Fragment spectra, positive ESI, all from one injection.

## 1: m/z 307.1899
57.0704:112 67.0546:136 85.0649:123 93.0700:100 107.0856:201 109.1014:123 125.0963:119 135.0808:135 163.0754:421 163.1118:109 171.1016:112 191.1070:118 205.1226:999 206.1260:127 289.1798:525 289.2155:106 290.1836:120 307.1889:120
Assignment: Ion formula C18H27O4+; adduct and structure open. Eluted at 263 s.
Annotated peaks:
307.1889 C18H27O4+ precursor
289.1798 C18H25O3+ (loss of H2O)
205.1226 C13H17O2+ (loss of C5H10O2)
191.1070 C12H15O2+ (loss of C6H12O2)
171.1016 C9H15O3+ (loss of C9H12O)
163.1118 C11H15O+ (loss of C7H12O3)
163.0754 C10H11O2+ (loss of C8H16O2)
135.0808 C9H11O+ (loss of C9H16O3)
125.0963 C8H13O+ (loss of C10H14O3)
109.1014 C8H13+ (loss of C10H14O4)
107.0856 C8H11+
93.0700 C7H9+
85.0649 C5H9O+
67.0546 C5H7+
57.0704 C4H9+

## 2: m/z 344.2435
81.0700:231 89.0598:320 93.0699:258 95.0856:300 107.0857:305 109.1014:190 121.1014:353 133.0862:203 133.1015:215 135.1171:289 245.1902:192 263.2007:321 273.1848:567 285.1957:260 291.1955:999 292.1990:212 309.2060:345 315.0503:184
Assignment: C18H34NO5+; most likely C18H30O5 as [M+NH4]+. No structure assigned. Eluted at 265 s.
Annotated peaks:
309.2060 C18H29O4+ (loss of H2O + NH3)
291.1955 C18H27O3+ (loss of 2 H2O + NH3)
273.1848 C18H25O2+ (loss of H9NO3)
263.2007 C17H27O2+ (loss of CH7NO3)
245.1902 C17H25O+ (loss of CH9NO4)
135.1171 C10H15+
133.1015 C10H13+
121.1014 C9H13+
109.1014 C8H13+
107.0857 C8H11+
95.0856 C7H11+
93.0699 C7H9+
81.0700 C6H9+

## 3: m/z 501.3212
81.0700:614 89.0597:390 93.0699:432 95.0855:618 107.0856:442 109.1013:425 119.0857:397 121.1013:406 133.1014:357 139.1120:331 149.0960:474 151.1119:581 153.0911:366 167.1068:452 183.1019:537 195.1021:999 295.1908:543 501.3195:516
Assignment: Ion formula C30H45O6+; adduct and structure open. Eluted at 284 s.
Annotated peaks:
501.3195 C30H45O6+ precursor
295.1908 C17H27O4+
195.1021 C11H15O3+
183.1019 C10H15O3+
167.1068 C10H15O2+
153.0911 C9H13O2+
151.1119 C10H15O+
149.0960 C10H13O+
139.1120 C9H15O+
133.1014 C10H13+
121.1013 C9H13+
119.0857 C9H11+
109.1013 C8H13+
107.0856 C8H11+
95.0855 C7H11+
93.0699 C7H9+
81.0700 C6H9+

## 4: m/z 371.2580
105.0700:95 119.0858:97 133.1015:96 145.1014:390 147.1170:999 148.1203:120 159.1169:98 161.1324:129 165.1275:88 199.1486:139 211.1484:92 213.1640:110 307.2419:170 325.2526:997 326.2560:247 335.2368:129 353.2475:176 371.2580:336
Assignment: Ion formula C24H35O3+; adduct and structure open. Eluted at 285 s.
Annotated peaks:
371.2580 C24H35O3+ precursor
353.2475 C24H33O2+ (loss of H2O)
335.2368 C24H31O+ (loss of 2 H2O)
325.2526 C23H33O+ (loss of CH2O2)
307.2419 C23H31+ (loss of CH2O2 + H2O)
213.1640 C16H21+ (loss of C8H14O3)
211.1484 C16H19+ (loss of C8H16O3)
199.1486 C15H19+ (loss of C9H16O3)
165.1275 C11H17O+
161.1324 C12H17+
159.1169 C12H15+
147.1170 C11H15+
145.1014 C11H13+
133.1015 C10H13+
119.0858 C9H11+
105.0700 C8H9+

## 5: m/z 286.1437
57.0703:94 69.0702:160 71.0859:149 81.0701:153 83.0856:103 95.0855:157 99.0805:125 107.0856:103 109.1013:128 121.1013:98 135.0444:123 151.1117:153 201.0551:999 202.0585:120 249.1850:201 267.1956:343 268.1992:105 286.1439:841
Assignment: Ion formula C17H20NO3+; adduct and structure open. Eluted at 278 s.
Annotated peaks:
286.1439 C17H20NO3+ precursor
201.0551 C12H9O3+ (loss of C5H11N)
151.1117 C10H15O+ (loss of C7H5NO2)
135.0444 C8H7O2+ (loss of C9H13NO)
121.1013 C9H13+ (loss of C8H7NO3)
109.1013 C8H13+ (loss of C9H7NO3)
107.0856 C8H11+ (loss of C9H9NO3)
99.0805 C6H11O+ (loss of C11H9NO2)
95.0855 C7H11+ (loss of C10H9NO3)
83.0856 C6H11+
81.0701 C6H9+
71.0859 C5H11+
69.0702 C5H9+
57.0703 C4H9+

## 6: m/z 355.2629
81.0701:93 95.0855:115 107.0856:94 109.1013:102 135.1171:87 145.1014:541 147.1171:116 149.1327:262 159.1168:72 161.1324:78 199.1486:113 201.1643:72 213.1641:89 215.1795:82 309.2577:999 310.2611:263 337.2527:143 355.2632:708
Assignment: Ion formula C24H35O2+; adduct and structure open. Class: Steroids and steroid derivatives. May be an in-source fragment. Eluted at 281 s.
Annotated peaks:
355.2632 C24H35O2+ precursor
337.2527 C24H33O+ (loss of H2O)
309.2577 C23H33+ (loss of CH2O2)
215.1795 C16H23+ (loss of C8H12O2)
213.1641 C16H21+ (loss of C8H14O2)
201.1643 C15H21+ (loss of C9H14O2)
199.1486 C15H19+ (loss of C9H16O2)
161.1324 C12H17+ (loss of C12H18O2)
159.1168 C12H15+ (loss of C12H20O2)
149.1327 C11H17+
147.1171 C11H15+
145.1014 C11H13+
135.1171 C10H15+
109.1013 C8H13+
107.0856 C8H11+
95.0855 C7H11+
81.0701 C6H9+

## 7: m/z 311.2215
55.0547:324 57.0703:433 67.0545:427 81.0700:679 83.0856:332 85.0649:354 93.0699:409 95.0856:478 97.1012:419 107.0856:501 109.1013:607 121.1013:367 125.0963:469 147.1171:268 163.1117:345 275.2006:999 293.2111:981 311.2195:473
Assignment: Ion formula C18H31O4+; adduct and structure open. Eluted at 271 s.
Annotated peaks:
311.2195 C18H31O4+ precursor
293.2111 C18H29O3+ (loss of H2O)
275.2006 C18H27O2+ (loss of 2 H2O)
163.1117 C11H15O+ (loss of C7H16O3)
147.1171 C11H15+ (loss of C7H16O4)
125.0963 C8H13O+ (loss of C10H18O3)
121.1013 C9H13+ (loss of C9H18O4)
109.1013 C8H13+
107.0856 C8H11+
97.1012 C7H13+
95.0856 C7H11+
93.0699 C7H9+
85.0649 C5H9O+
83.0856 C6H11+
81.0700 C6H9+
67.0545 C5H7+
57.0703 C4H9+
55.0547 C4H7+

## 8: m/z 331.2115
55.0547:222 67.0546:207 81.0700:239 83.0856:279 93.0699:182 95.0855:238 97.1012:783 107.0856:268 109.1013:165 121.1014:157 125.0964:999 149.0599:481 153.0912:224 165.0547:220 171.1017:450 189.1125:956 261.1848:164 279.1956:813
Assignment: C17H31O6+; most likely C17H30O6 as [M+H]+. No structure assigned. Eluted at 264 s.
Annotated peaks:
189.1125 C9H17O4+ (loss of C8H14O2)
171.1017 C9H15O3+ (loss of C8H16O3)
165.0547 C9H9O3+ (loss of C8H22O3)
153.0912 C9H13O2+ (loss of C8H18O4)
149.0599 C9H9O2+ (loss of C8H22O4)
125.0964 C8H13O+
121.1014 C9H13+
109.1013 C8H13+
107.0856 C8H11+
97.1012 C7H13+
95.0855 C7H11+
93.0699 C7H9+
83.0856 C6H11+
81.0700 C6H9+
67.0546 C5H7+
55.0547 C4H7+
Chance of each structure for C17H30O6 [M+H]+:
O=C(O)CCCCCCCOC(=O)CCCCCCCC(=O)O (in silico) 0.10
not listed 0.90

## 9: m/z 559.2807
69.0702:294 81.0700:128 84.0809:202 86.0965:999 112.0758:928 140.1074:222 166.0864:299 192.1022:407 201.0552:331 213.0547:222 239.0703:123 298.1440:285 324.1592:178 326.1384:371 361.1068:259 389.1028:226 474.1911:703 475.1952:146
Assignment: C33H39N2O6+; most likely C33H38N2O6 as [M+H]+. No structure assigned. Class: Benzodioxoles. Eluted at 284 s.
Annotated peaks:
474.1911 C28H28NO6+ (loss of C5H11N)
389.1028 C23H17O6+ (loss of C10H22N2)
361.1068 C22H17O5+ (loss of C11H22N2O)
326.1384 C19H20NO4+
324.1592 C20H22NO3+
298.1440 C18H20NO3+
239.0703 C15H11O3+
213.0547 C13H9O3+
201.0552 C12H9O3+
192.1022 C11H14NO2+
166.0864 C9H12NO2+
140.1074 C8H14NO+
112.0758 C6H10NO+
86.0965 C5H12N+
84.0809 C5H10N+
81.0700 C6H9+
69.0702 C5H9+

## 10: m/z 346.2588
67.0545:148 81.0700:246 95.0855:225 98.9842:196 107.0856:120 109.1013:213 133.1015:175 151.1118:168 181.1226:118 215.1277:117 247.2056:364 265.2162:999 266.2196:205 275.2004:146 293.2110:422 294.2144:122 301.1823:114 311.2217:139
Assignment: C18H36NO5+; most likely C18H32O5 as [M+NH4]+. No structure assigned. Eluted at 277 s.
Annotated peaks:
311.2217 C18H31O4+ (loss of H2O + NH3)
293.2110 C18H29O3+ (loss of 2 H2O + NH3)
275.2004 C18H27O2+ (loss of H9NO3)
265.2162 C17H29O2+ (loss of CH7NO3)
247.2056 C17H27O+ (loss of CH9NO4)
215.1277 C11H19O4+ (loss of C7H17NO)
181.1226 C11H17O2+ (loss of C7H19NO3)
151.1118 C10H15O+ (loss of C8H21NO4)
133.1015 C10H13+
109.1013 C8H13+
107.0856 C8H11+
95.0855 C7H11+
81.0700 C6H9+
67.0545 C5H7+

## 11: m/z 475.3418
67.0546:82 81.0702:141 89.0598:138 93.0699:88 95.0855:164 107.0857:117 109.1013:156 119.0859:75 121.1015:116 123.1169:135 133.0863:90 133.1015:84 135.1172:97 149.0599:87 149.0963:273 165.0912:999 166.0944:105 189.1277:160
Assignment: Ion formula C29H47O5+; adduct and structure open. Eluted at 285 s.
Annotated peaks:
189.1277 C13H17O+
165.0912 C10H13O2+
149.0963 C10H13O+
149.0599 C9H9O2+
135.1172 C10H15+
133.1015 C10H13+
123.1169 C9H15+
121.1015 C9H13+
119.0859 C9H11+
109.1013 C8H13+
107.0857 C8H11+
95.0855 C7H11+
93.0699 C7H9+
81.0702 C6H9+
67.0546 C5H7+

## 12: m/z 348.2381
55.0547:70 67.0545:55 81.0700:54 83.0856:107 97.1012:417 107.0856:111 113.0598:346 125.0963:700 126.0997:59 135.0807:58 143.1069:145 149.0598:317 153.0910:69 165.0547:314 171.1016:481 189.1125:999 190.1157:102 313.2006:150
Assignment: C17H34NO6+; most likely C17H30O6 as [M+NH4]+. No structure assigned. Eluted at 264 s.
Annotated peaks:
313.2006 C17H29O5+ (loss of H2O + NH3)
189.1125 C9H17O4+ (loss of C8H17NO2)
171.1016 C9H15O3+ (loss of C8H19NO3)
165.0547 C9H9O3+ (loss of C8H25NO3)
153.0910 C9H13O2+ (loss of C8H21NO4)
149.0598 C9H9O2+ (loss of C8H25NO4)
143.1069 C8H15O2+
135.0807 C9H11O+
125.0963 C8H13O+
113.0598 C6H9O2+
107.0856 C8H11+
97.1012 C7H13+
83.0856 C6H11+
81.0700 C6H9+
67.0545 C5H7+
55.0547 C4H7+

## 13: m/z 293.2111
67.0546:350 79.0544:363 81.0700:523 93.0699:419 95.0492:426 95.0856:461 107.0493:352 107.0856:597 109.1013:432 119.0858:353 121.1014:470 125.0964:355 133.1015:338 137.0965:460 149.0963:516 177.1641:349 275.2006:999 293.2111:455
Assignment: Ion formula C18H29O3+; adduct and structure open. Class: Fatty Acyls. Eluted at 271 s.
Annotated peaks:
293.2111 C18H29O3+ precursor
275.2006 C18H27O2+ (loss of H2O)
177.1641 C13H21+ (loss of C5H8O3)
149.0963 C10H13O+ (loss of C8H16O2)
137.0965 C9H13O+ (loss of C9H16O2)
133.1015 C10H13+ (loss of C8H16O3)
125.0964 C8H13O+ (loss of C10H16O2)
121.1014 C9H13+ (loss of C9H16O3)
119.0858 C9H11+ (loss of C9H18O3)
109.1013 C8H13+ (loss of C10H16O3)
107.0856 C8H11+ (loss of C10H18O3)
107.0493 C7H7O+ (loss of C11H22O2)
95.0856 C7H11+ (loss of C11H18O3)
95.0492 C6H7O+ (loss of C12H22O2)
93.0699 C7H9+
81.0700 C6H9+
79.0544 C6H7+
67.0546 C5H7+

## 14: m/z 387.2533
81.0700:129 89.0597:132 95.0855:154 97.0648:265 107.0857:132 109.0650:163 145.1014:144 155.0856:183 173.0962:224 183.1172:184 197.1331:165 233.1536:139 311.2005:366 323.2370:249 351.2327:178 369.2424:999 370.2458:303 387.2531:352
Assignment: Ion formula C24H35O4+; adduct and structure open. Eluted at 265 s.
Annotated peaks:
387.2531 C24H35O4+ precursor
369.2424 C24H33O3+ (loss of H2O)
351.2327 C24H31O2+ (loss of 2 H2O)
323.2370 C23H31O+ (loss of CH2O2 + H2O)
311.2005 C21H27O2+ (loss of C3H8O2)
233.1536 C15H21O2+ (loss of C9H14O2)
197.1331 C15H17+ (loss of C9H18O4)
183.1172 C14H15+
173.0962 C12H13O+
155.0856 C12H11+
145.1014 C11H13+
109.0650 C7H9O+
107.0857 C8H11+
97.0648 C6H9O+
95.0855 C7H11+
81.0700 C6H9+
Chance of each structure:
12alpha-hydroxy-3-oxochola-4,6-dien-24-oate, CC(CCC(=O)O)C1CCC2C3C=CC4=CC(=O)CCC4(C)C3CC(O)C12C as [M+H]+ 0.30
7alpha,12alpha-dihydroxy-3-oxochol-4-en-24-oate, CC(CCC(=O)O)C1CCC2C3C(O)CC4=CC(=O)CCC4(C)C3CC(O)C12C as [M+H-H2O]+ 0.05
not listed 0.65

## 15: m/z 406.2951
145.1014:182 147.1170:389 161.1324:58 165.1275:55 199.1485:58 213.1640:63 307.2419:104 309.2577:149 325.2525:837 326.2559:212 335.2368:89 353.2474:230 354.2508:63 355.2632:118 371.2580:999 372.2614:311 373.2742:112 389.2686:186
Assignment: Ion formula C24H40NO4+; adduct and structure open. Eluted at 284 s.
Annotated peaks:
389.2686 C24H37O4+ (loss of NH3)
371.2580 C24H35O3+ (loss of H2O + NH3)
353.2474 C24H33O2+ (loss of 2 H2O + NH3)
335.2368 C24H31O+ (loss of H9NO3)
325.2525 C23H33O+ (loss of CH7NO3)
309.2577 C23H33+ (loss of CH7NO4)
307.2419 C23H31+ (loss of CH9NO4)
213.1640 C16H21+ (loss of C8H19NO4)
199.1485 C15H19+
165.1275 C11H17O+
161.1324 C12H17+
147.1170 C11H15+
145.1014 C11H13+

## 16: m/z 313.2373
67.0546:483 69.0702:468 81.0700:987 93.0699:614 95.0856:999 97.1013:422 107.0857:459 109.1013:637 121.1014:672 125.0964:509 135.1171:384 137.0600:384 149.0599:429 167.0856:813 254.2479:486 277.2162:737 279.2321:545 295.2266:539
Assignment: Ion formula C18H33O4+; adduct and structure open. Eluted at 267 s.
Annotated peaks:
295.2266 C18H31O3+ (loss of H2O)
277.2162 C18H29O2+ (loss of 2 H2O)
149.0599 C9H9O2+ (loss of C9H24O2)
137.0600 C8H9O2+ (loss of C10H24O2)
135.1171 C10H15+ (loss of C8H18O4)
125.0964 C8H13O+ (loss of C10H20O3)
121.1014 C9H13+ (loss of C9H20O4)
109.1013 C8H13+
107.0857 C8H11+
97.1013 C7H13+
95.0856 C7H11+
93.0699 C7H9+
81.0700 C6H9+
69.0702 C5H9+
67.0546 C5H7+

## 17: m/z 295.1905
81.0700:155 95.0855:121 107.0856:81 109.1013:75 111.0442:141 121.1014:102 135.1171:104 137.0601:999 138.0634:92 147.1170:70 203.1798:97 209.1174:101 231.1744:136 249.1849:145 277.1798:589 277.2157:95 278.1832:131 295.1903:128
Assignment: Ion formula C17H27O4+; adduct and structure open. Eluted at 262 s.
Annotated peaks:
295.1903 C17H27O4+ precursor
277.1798 C17H25O3+ (loss of H2O)
249.1849 C16H25O2+ (loss of CH2O2)
231.1744 C16H23O+ (loss of CH2O2 + H2O)
209.1174 C12H17O3+ (loss of C5H10O)
203.1798 C15H23+ (loss of C2H4O4)
147.1170 C11H15+ (loss of C6H12O4)
137.0601 C8H9O2+ (loss of C9H18O2)
135.1171 C10H15+ (loss of C7H12O4)
121.1014 C9H13+ (loss of C8H14O4)
111.0442 C6H7O2+ (loss of C11H20O2)
109.1013 C8H13+ (loss of C9H14O4)
107.0856 C8H11+ (loss of C9H16O4)
95.0855 C7H11+
81.0700 C6H9+

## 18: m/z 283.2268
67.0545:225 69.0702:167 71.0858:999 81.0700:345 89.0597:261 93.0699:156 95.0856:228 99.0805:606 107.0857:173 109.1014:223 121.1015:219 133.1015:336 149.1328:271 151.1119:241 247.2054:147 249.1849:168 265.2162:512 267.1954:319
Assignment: Level 3: related to FA 18:2;O, with -CH2 (-14.0157 Da). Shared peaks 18, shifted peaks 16. Likely C17H30O3, observed as [M+H]+. Reads as one CH2 fewer (demethylated form or lower homolog). Treat the relationship as a lead only. Eluted at 278 s.
Annotated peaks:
265.2162 C17H29O2+ (loss of H2O)
247.2054 C17H27O+ (loss of 2 H2O)
151.1119 C10H15O+ (loss of C7H16O2)
149.1328 C11H17+ (loss of C6H14O3)
133.1015 C10H13+ (loss of C7H18O3)
121.1015 C9H13+ (loss of C8H18O3)
109.1014 C8H13+ (loss of C9H18O3)
107.0857 C8H11+ (loss of C9H20O3)
99.0805 C6H11O+ (loss of C11H20O2)
95.0856 C7H11+ (loss of C10H20O3)
93.0699 C7H9+ (loss of C10H22O3)
81.0700 C6H9+
71.0858 C5H11+
69.0702 C5H9+
67.0545 C5H7+

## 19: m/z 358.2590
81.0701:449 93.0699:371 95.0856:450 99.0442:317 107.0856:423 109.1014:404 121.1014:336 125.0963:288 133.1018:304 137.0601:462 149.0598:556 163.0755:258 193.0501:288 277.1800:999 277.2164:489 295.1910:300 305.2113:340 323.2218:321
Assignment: Ion formula C19H36NO5+; adduct and structure open. Eluted at 263 s.
Annotated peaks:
323.2218 C19H31O4+ (loss of H2O + NH3)
305.2113 C19H29O3+ (loss of 2 H2O + NH3)
295.1910 C17H27O4+ (loss of C2H9NO)
277.2164 C18H29O2+ (loss of CH7NO3)
277.1800 C17H25O3+ (loss of C2H11NO2)
163.0755 C10H11O2+ (loss of C9H25NO3)
149.0598 C9H9O2+
137.0601 C8H9O2+
133.1018 C10H13+
125.0963 C8H13O+
121.1014 C9H13+
109.1014 C8H13+
107.0856 C8H11+
99.0442 C5H7O2+
95.0856 C7H11+
93.0699 C7H9+
81.0701 C6H9+

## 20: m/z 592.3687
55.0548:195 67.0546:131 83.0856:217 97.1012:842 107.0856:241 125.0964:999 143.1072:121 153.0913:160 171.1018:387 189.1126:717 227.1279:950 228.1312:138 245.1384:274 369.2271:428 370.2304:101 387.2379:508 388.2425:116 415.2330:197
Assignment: C29H54NO11+; most likely C29H50O11 as [M+NH4]+. No structure assigned. Eluted at 282 s.
Annotated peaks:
415.2330 C21H35O8+ (loss of C8H19NO3)
387.2379 C20H35O7+
369.2271 C20H33O6+
245.1384 C12H21O5+
227.1279 C12H19O4+
189.1126 C9H17O4+
171.1018 C9H15O3+
153.0913 C9H13O2+
143.1072 C8H15O2+
125.0964 C8H13O+
107.0856 C8H11+
97.1012 C7H13+
83.0856 C6H11+
67.0546 C5H7+
55.0548 C4H7+

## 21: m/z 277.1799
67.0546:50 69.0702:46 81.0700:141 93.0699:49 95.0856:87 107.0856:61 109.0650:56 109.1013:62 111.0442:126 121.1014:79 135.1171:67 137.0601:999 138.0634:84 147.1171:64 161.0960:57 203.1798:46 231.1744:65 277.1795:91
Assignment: Ion formula C17H25O3+; adduct and structure open. Eluted at 262 s.
Annotated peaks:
277.1795 C17H25O3+ precursor
231.1744 C16H23O+ (loss of CH2O2)
203.1798 C15H23+ (loss of C2H2O3)
161.0960 C11H13O+ (loss of C6H12O2)
147.1171 C11H15+ (loss of C6H10O3)
137.0601 C8H9O2+ (loss of C9H16O)
135.1171 C10H15+ (loss of C7H10O3)
121.1014 C9H13+ (loss of C8H12O3)
111.0442 C6H7O2+ (loss of C11H18O)
109.1013 C8H13+ (loss of C9H12O3)
109.0650 C7H9O+ (loss of C10H16O2)
107.0856 C8H11+ (loss of C9H14O3)
95.0856 C7H11+ (loss of C10H14O3)
93.0699 C7H9+ (loss of C10H16O3)
81.0700 C6H9+ (loss of C11H16O3)
69.0702 C5H9+
67.0546 C5H7+

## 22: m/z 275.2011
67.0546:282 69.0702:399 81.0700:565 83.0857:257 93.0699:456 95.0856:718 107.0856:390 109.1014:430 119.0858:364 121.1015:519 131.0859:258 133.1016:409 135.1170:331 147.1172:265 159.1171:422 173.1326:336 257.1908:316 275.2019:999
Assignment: Ion formula C18H27O2+; adduct and structure open. Eluted at 274 s.
Annotated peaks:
275.2019 C18H27O2+ precursor
257.1908 C18H25O+ (loss of H2O)
173.1326 C13H17+ (loss of C5H10O2)
159.1171 C12H15+ (loss of C6H12O2)
147.1172 C11H15+ (loss of C7H12O2)
135.1170 C10H15+ (loss of C8H12O2)
133.1016 C10H13+ (loss of C8H14O2)
131.0859 C10H11+ (loss of C8H16O2)
121.1015 C9H13+ (loss of C9H14O2)
119.0858 C9H11+ (loss of C9H16O2)
109.1014 C8H13+ (loss of C10H14O2)
107.0856 C8H11+ (loss of C10H16O2)
95.0856 C7H11+ (loss of C11H16O2)
93.0699 C7H9+ (loss of C11H18O2)
83.0857 C6H11+ (loss of C12H16O2)
81.0700 C6H9+ (loss of C12H18O2)
69.0702 C5H9+
67.0546 C5H7+

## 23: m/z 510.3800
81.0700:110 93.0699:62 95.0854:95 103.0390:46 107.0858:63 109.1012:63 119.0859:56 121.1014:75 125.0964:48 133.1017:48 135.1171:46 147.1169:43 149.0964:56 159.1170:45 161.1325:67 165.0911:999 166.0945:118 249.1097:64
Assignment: C29H52NO6+; most likely C29H48O6 as [M+NH4]+. No structure assigned. Eluted at 285 s.
Annotated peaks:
165.0911 C10H13O2+
161.1325 C12H17+
159.1170 C12H15+
149.0964 C10H13O+
147.1169 C11H15+
135.1171 C10H15+
133.1017 C10H13+
125.0964 C8H13O+
121.1014 C9H13+
119.0859 C9H11+
109.1012 C8H13+
107.0858 C8H11+
103.0390 C4H7O3+
95.0854 C7H11+
93.0699 C7H9+
81.0700 C6H9+

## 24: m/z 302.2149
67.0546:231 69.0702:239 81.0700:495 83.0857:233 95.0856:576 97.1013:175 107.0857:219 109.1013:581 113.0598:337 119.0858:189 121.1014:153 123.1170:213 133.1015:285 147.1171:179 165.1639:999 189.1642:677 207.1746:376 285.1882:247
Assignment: Tentative composition C16H32NO2S+. Eluted at 266 s.
Annotated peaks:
285.1882 C16H29O2S+ (loss of NH3)
207.1746 C14H23O+ (loss of C2H9NOS)
189.1642 C14H21+ (loss of C2H11NO2S)
165.1639 C12H21+ (loss of C4H11NO2S)
147.1171 C11H15+ (loss of C5H17NO2S)
133.1015 C10H13+ (loss of C6H19NO2S)
123.1170 C9H15+ (loss of C7H17NO2S)
121.1014 C9H13+ (loss of C7H19NO2S)
119.0858 C9H11+ (loss of C7H21NO2S)
113.0598 C6H9O2+ (loss of C10H23NS)
109.1013 C8H13+ (loss of C8H19NO2S)
107.0857 C8H11+ (loss of C8H21NO2S)
97.1013 C7H13+
95.0856 C7H11+
83.0857 C6H11+
81.0700 C6H9+
69.0702 C5H9+
67.0546 C5H7+

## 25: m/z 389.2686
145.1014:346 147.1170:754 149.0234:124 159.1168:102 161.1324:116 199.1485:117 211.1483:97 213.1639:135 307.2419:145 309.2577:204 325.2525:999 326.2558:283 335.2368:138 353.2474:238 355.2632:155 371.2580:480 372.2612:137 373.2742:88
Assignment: Level 3: related to the [M+H-H2O]+ ion of 12-Ketolithocholic acid, CC(CCC(=O)O)C1CCC2C3CCC4CC(O)CCC4(C)C3CC(=O)C12C, with +O (+15.9949 Da). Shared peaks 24, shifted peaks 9. That gives C24H37O4+. The formula is firmer than the structure. Eluted at 286 s.
Annotated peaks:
371.2580 C24H35O3+ (loss of H2O)
353.2474 C24H33O2+ (loss of 2 H2O)
335.2368 C24H31O+ (loss of 3 H2O)
325.2525 C23H33O+ (loss of CH2O2 + H2O)
309.2577 C23H33+ (loss of CH4O4)
213.1639 C16H21+ (loss of C8H16O4)
211.1483 C16H19+ (loss of C8H18O4)
199.1485 C15H19+ (loss of C9H18O4)
161.1324 C12H17+
159.1168 C12H15+
147.1170 C11H15+
145.1014 C11H13+

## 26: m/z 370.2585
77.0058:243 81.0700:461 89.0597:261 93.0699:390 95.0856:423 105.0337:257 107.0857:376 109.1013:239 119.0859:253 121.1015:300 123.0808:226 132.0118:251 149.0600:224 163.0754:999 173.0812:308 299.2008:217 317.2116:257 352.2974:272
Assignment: C20H36NO5+; most likely C20H32O5 as [M+NH4]+. No structure assigned. Eluted at 268 s.
Annotated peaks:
317.2116 C20H29O3+ (loss of 2 H2O + NH3)
299.2008 C20H27O2+ (loss of H9NO3)
173.0812 C8H13O4+ (loss of C12H23NO)
163.0754 C10H11O2+
149.0600 C9H9O2+
123.0808 C8H11O+
121.1015 C9H13+
119.0859 C9H11+
109.1013 C8H13+
107.0857 C8H11+
105.0337 C7H5O+
95.0856 C7H11+
93.0699 C7H9+
81.0700 C6H9+

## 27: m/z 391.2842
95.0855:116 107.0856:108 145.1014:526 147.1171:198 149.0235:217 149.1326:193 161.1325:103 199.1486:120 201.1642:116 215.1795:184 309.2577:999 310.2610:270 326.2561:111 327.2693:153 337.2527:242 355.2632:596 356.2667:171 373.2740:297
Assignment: Neutral formula C24H38O4 ([M+H]+); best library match 12-Ketolithocholic acid, SMILES CC(CCC(=O)O)C1CCC2C3CCC4CC(O)CCC4(C)C3CC(=O)C12C. Isomers are not excluded. Eluted at 285 s.
Annotated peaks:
373.2740 C24H37O3+ (loss of H2O)
355.2632 C24H35O2+ (loss of 2 H2O)
337.2527 C24H33O+ (loss of 3 H2O)
327.2693 C23H35O+ (loss of CH2O2 + H2O)
309.2577 C23H33+ (loss of CH6O4)
215.1795 C16H23+ (loss of C8H16O4)
201.1642 C15H21+ (loss of C9H18O4)
199.1486 C15H19+ (loss of C9H20O4)
161.1325 C12H17+
149.1326 C11H17+
147.1171 C11H15+
145.1014 C11H13+
107.0856 C8H11+
95.0855 C7H11+

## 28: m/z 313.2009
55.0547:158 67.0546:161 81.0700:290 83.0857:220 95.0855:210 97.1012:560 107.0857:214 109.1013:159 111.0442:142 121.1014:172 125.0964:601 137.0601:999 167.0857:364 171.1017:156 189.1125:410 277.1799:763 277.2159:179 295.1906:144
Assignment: Tentative composition C17H29O5+. Eluted at 263 s.
Annotated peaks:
295.1906 C17H27O4+ (loss of H2O)
277.1799 C17H25O3+ (loss of 2 H2O)
189.1125 C9H17O4+ (loss of C8H12O)
171.1017 C9H15O3+ (loss of C8H14O2)
167.0857 C13H11+ (loss of C4H18O5)
137.0601 C8H9O2+ (loss of C9H20O3)
125.0964 C8H13O+ (loss of C9H16O4)
121.1014 C9H13+ (loss of C8H16O5)
111.0442 C6H7O2+
109.1013 C8H13+
107.0857 C8H11+
97.1012 C7H13+
95.0855 C7H11+
83.0857 C6H11+
81.0700 C6H9+
67.0546 C5H7+
55.0547 C4H7+

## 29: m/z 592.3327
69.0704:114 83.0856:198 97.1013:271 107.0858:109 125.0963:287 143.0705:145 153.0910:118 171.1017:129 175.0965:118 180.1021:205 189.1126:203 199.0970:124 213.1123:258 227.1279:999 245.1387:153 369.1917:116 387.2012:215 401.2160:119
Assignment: Ion formula C28H50NO12+; adduct and structure open. Eluted at 270 s.
Annotated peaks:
387.2012 C19H31O8+
369.1917 C19H29O7+
245.1387 C12H21O5+
227.1279 C12H19O4+
213.1123 C11H17O4+
199.0970 C10H15O4+
189.1126 C9H17O4+
180.1021 C10H14NO2+
175.0965 C8H15O4+
171.1017 C9H15O3+
153.0910 C9H13O2+
143.0705 C7H11O3+
125.0963 C8H13O+
107.0858 C8H11+
97.1013 C7H13+
83.0856 C6H11+
69.0704 C5H9+

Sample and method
Organism: Homo sapiens
Instrument: Q Exactive
Study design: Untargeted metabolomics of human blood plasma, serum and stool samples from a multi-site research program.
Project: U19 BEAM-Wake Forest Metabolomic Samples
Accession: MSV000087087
